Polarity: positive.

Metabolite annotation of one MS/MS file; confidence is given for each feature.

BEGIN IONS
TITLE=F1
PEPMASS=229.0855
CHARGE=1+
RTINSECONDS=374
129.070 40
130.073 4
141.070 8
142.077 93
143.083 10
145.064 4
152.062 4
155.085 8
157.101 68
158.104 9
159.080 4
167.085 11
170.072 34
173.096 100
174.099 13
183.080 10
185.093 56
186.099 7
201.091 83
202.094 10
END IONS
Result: The ion is C14H13O3+.
Candidates, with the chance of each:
- trioxsalen, Cc1cc2cc3c(C)cc(=O)oc3c(C)c2o1 as [M+H]+ (27%)
- CC12CCCC(C=O)=C1C(=O)OC2c1ccoc1 as [M+H-H2O]+ (8%)
- Cc1c2c(cc3c1C(=O)C(C)(O)C3)COC(=O)C2 as [M+H-H2O]+ (6%)
- Cc1c2c(cc3c1C(=O)C(C)(O)C3)C(=O)OCC2 as [M+H-H2O]+ (4%)
- none of these (55%)
Fragment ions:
- 201.091 C13H13O2+ (loss of CO)
- 183.080 C13H11O+ (loss of CH2O2)
- 173.096 C12H13O+ (loss of C2O2)
- 170.072 C12H10O+•
- 167.085 C13H11+ (loss of CH2O3)
- 159.080 C11H11O+ (loss of C3H2O2)
- 157.101 C12H13+ (loss of C2O3)
- 155.085 C12H11+ (loss of C2H2O3)
- 145.064 C10H9O+ (loss of C4H4O2)
- 142.077 C11H10+•
- 141.070 C11H9+ (loss of C3H4O3)
- 129.070 C10H9+ (loss of C4H4O3)

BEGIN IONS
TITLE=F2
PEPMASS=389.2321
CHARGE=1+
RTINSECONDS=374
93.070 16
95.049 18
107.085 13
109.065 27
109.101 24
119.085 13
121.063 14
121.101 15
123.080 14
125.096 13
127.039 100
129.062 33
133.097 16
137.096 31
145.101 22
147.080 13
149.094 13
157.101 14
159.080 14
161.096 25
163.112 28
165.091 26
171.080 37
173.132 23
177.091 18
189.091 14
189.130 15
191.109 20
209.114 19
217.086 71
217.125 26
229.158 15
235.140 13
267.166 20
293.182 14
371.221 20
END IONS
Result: The ion is C23H33O5+.
Fragment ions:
- 371.221 C23H31O4+ (loss of H2O)
- 229.158 C16H21O+ (loss of C7H12O4)
- 217.086 C13H13O3+ (loss of C10H20O2)
- 189.091 C12H13O2+
- 177.091 C11H13O2+
- 173.132 C13H17+
- 171.080 C12H11O+
- 165.091 C10H13O2+
- 163.112 C11H15O+
- 161.096 C11H13O+
- 159.080 C11H11O+
- 157.101 C12H13+
- 147.080 C10H11O+
- 145.101 C11H13+
- 137.096 C9H13O+
- 127.039 C6H7O3+
- 125.096 C8H13O+
- 123.080 C8H11O+
- 121.101 C9H13+
- 119.085 C9H11+
- 109.101 C8H13+
- 109.065 C7H9O+
- 107.085 C8H11+
- 95.049 C6H7O+
- 93.070 C7H9+

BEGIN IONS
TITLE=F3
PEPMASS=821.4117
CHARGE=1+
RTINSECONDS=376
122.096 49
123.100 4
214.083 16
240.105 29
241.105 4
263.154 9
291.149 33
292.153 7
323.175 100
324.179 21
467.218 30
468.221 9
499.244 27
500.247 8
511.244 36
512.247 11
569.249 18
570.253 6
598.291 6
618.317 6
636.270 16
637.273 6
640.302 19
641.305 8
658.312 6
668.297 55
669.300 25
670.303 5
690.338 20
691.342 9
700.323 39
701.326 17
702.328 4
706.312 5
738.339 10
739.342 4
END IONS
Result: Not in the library, but it fragments like Vinorelbine (CCC1=CC2CN(C1)Cc1c([nH]c3ccccc13)C(C(=O)OC)(c1cc3c(cc1OC)N(C)C1C(O)(C(=O)OC)C(OC(C)=O)C4(CC)C=CCN5CCC31C54)C2) offset by +42.0106 = +C2H2O. Ion C47H57N4O9+, neutral C47H56N4O9. The formula is firmer than the structure.
Fragment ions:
- 738.339 C42H48N3O9+ (loss of C5H9N)
- 700.323 C39H46N3O9+ (loss of C8H11N)
- 690.338 C38H48N3O9+ (loss of C9H9N)
- 668.297 C38H42N3O8+ (loss of C9H15NO)
- 658.312 C37H44N3O8+ (loss of C10H13NO)
- 640.302 C37H42N3O7+ (loss of C10H15NO2)
- 618.317 C35H44N3O7+
- 598.291 C35H40N3O6+
- 569.249 C30H37N2O9+
- 511.244 C28H35N2O7+
- 499.244 C27H35N2O7+
- 467.218 C26H31N2O6+
- 323.175 C20H23N2O2+
- 291.149 C19H19N2O+
- 263.154 C18H19N2+
- 214.083 C10H14O5+•
- 122.096 C8H12N+

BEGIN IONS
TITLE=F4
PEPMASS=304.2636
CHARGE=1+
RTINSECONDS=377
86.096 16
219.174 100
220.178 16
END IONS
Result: C20H34NO+; most likely C20H33NO as [M+H]+. No structure assigned.
Candidates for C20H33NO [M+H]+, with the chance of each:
- 2,6-ditert-butyl-4-(piperidin-1-ylmethyl)phenol, CC(C)(C)c1cc(CN2CCCCC2)cc(C(C)(C)C)c1O (30%)
- 2,4-ditert-butyl-6-(piperidin-1-ylmethyl)phenol, CC(C)(C)c1cc(CN2CCCCC2)c(O)c(C(C)(C)C)c1 (9%)
- CC(C)(C)CC(C)(C)c1ccc(O)c(CN2CCCCC2)c1 (4%)
- none of these (57%)
Fragment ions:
- 219.174 C15H23O+ (loss of C5H11N)
- 86.096 C5H12N+

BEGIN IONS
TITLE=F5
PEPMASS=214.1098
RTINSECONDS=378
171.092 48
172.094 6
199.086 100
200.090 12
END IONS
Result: Unknown.

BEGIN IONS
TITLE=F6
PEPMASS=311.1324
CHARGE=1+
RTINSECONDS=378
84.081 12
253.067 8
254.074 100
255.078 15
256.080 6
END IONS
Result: C17H19N4S+; most likely C17H18N4S as [M+H]+. No structure assigned.
Fragment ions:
- 254.074 C14H12N3S+ (loss of C3H7N)
- 84.081 C5H10N+

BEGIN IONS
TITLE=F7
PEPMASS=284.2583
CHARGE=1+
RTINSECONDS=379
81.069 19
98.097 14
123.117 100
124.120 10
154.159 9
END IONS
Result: C17H34NO2+; most likely C17H33NO2 as [M+H]+. No structure assigned.
Candidates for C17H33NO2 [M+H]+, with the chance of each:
- (1,2,2,6,6-pentamethylpiperidin-4-yl) heptanoate, CCCCCCC(=O)OC1CC(C)(C)N(C)C(C)(C)C1 (in silico) (9%)
- (1,2,2,6,6-pentamethylpiperidin-4-yl) 2-methylhexanoate, CCCCC(C)C(=O)OC1CC(C)(C)N(C)C(C)(C)C1 (3%)
- none of these (88%)
Fragment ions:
- 154.159 C10H20N+ (loss of C7H14O2)
- 123.117 C9H15+ (loss of C8H19NO2)
- 98.097 C6H12N+ (loss of C11H22O2)
- 81.069 C6H9+

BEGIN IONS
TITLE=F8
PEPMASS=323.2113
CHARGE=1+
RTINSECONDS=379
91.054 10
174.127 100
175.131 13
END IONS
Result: The ion is C21H27N2O+. Likely class: Piperidines.
Fragment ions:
- 174.127 C12H16N+ (loss of C9H11NO)
- 91.054 C7H7+

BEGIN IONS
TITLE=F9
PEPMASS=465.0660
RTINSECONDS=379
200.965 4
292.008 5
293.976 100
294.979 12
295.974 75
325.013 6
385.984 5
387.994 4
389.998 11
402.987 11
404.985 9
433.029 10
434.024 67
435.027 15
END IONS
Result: Unassigned.

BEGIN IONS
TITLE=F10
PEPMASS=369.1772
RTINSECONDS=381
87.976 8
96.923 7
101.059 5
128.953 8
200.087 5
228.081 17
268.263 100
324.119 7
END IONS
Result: No annotation.

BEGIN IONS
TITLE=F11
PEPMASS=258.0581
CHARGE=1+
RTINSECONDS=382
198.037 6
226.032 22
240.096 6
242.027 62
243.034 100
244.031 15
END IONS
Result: C14H12NO2S+; most likely C14H11NO2S as [M+H]+. No structure assigned.
Fragment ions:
- 243.034 C13H9NO2S+•
- 242.027 C13H8NO2S+ (loss of CH4)
- 226.032 C13H8NOS+ (loss of CH4O)
- 198.037 C12H8NS+ (loss of C2H4O2)

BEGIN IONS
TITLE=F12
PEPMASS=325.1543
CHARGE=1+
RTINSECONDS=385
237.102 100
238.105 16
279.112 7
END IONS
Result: C19H21N2O3+; most likely C19H20N2O3 as [M+H]+. No structure assigned. Likely class: Indoles and derivatives.
Candidates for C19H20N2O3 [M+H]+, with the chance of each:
- CCOC(=O)CCc1c(C)c[nH]c1C=C1C(=O)Nc2ccccc21 (13%)
- CCOC(=O)CCc1c[nH]c(C=C2C(=O)Nc3ccccc32)c1C (in silico) (3%)
- none of these (84%)
Fragment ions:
- 279.112 C17H15N2O2+ (loss of C2H6O)
- 237.102 C15H13N2O+ (loss of C4H8O2)

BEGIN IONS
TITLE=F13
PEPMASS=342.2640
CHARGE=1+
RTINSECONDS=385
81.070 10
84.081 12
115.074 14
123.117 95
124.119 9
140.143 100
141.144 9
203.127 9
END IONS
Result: The ion is C19H36NO4+. Likely class: Fatty Acyls.
Fragment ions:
- 203.127 C10H19O4+ (loss of C9H17N)
- 140.143 C9H18N+
- 123.117 C9H15+
- 84.081 C5H10N+
- 81.070 C6H9+

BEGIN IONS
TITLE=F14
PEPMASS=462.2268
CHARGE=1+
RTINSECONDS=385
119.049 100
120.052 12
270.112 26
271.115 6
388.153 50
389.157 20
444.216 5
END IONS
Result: Bitolterol, Cc1ccc(C(=O)Oc2ccc(C(O)CNC(C)(C)C)cc2OC(=O)c2ccc(C)cc2)cc1; C28H31NO5, [M+H]+. No standard was run. Likely class: Depsides and depsidones.
Candidates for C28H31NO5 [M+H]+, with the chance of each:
- Bitolterol, Cc1ccc(C(=O)Oc2ccc(C(O)CNC(C)(C)C)cc2OC(=O)c2ccc(C)cc2)cc1 (97%)
- none of these (3%)
Fragment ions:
- 444.216 C28H30NO4+ (loss of H2O)
- 388.153 C24H22NO4+ (loss of C4H10O)
- 270.112 C16H16NO3+ (loss of C12H16O2)
- 119.049 C8H7O+

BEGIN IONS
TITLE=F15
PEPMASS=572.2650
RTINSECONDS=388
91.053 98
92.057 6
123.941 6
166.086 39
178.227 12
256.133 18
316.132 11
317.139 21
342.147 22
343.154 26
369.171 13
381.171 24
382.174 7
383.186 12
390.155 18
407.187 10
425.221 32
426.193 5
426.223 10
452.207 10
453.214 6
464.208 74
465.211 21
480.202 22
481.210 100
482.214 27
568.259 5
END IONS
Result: No annotation.

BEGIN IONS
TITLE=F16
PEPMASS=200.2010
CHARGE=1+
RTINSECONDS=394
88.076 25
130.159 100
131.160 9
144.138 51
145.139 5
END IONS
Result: C12H26NO+; most likely C12H25NO as [M+H]+. No structure assigned.
Candidates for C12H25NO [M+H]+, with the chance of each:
- N,N-dibutylbutanamide, CCCCN(CCCC)C(=O)CCC (28%)
- N,N-dibutyl-2-methylpropanamide, CCCCN(CCCC)C(=O)C(C)C (14%)
- none of these (58%)
Fragment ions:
- 144.138 C8H18NO+ (loss of C4H8)
- 130.159 C8H20N+ (loss of C4H6O)
- 88.076 C4H10NO+ (loss of C8H16)

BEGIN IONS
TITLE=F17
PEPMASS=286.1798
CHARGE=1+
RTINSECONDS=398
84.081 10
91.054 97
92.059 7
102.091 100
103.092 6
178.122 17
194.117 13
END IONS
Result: C18H24NO2+; most likely C18H23NO2 as [M+H]+. No structure assigned.
Candidates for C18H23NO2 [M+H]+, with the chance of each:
- 2-[benzyl(1-phenoxypropan-2-yl)amino]ethanol, CC(COc1ccccc1)N(CCO)Cc1ccccc1 (13%)
- none of these (87%)
Fragment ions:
- 194.117 C11H16NO2+ (loss of C7H8)
- 178.122 C11H16NO+ (loss of C7H8O)
- 102.091 C5H12NO+ (loss of C13H12O)
- 91.054 C7H7+ (loss of C11H17NO2)
- 84.081 C5H10N+

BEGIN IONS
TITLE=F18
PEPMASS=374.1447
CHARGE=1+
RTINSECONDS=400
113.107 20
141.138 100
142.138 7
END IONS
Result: Level 2: prochlorperazine | C20H24ClN3S | [M+H]+ | CN1CCN(CCCN2c3ccccc3Sc3ccc(Cl)cc32)CC1.
Fragment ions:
- 141.138 C8H17N2+
- 113.107 C6H13N2+
